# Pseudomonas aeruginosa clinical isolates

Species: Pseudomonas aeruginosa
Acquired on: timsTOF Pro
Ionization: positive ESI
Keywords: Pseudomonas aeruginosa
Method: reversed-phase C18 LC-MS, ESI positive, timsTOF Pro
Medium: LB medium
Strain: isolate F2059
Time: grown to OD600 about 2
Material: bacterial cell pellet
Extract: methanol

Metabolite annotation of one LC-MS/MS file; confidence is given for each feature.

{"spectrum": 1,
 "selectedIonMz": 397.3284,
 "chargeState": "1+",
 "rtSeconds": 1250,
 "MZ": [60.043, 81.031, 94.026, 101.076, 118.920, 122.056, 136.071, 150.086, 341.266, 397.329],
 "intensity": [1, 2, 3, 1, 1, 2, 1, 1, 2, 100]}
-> C22H46NaO4+; most likely C22H46O4 as [M+Na]+. No structure assigned. This ion alone may not settle the call. (p = 0.90).
Annotated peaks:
  m/z 397.329 C22H46NaO4+ precursor
  m/z 341.266 C18H38NaO4+ (loss of C4H8)
  m/z 81.031 C3H6NaO+

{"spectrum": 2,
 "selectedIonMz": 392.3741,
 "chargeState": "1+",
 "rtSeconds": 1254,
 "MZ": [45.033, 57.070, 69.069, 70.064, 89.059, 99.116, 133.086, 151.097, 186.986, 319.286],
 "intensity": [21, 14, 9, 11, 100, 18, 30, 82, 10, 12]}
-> C22H50NO4+; most likely C22H46O4 as [M+NH4]+. No structure assigned. (p = 0.91).
Annotated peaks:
  m/z 151.097 C6H15O4+
  m/z 99.116 C7H15+
  m/z 57.070 C4H9+
  m/z 45.033 C2H5O+

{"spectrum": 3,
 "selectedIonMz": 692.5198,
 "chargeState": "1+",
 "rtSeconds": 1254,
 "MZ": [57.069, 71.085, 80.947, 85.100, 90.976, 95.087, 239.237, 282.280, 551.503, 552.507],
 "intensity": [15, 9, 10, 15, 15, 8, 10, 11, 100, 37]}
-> phosphatidylethanolamine; PE 32:0; C37H74NO8P; [M+H]+. Only the total of carbons and double bonds is known.
Annotated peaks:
  m/z 551.503 C35H67O4+
  m/z 282.280 C18H36NO+
  m/z 239.237 C16H31O+
  m/z 57.069 C4H9+
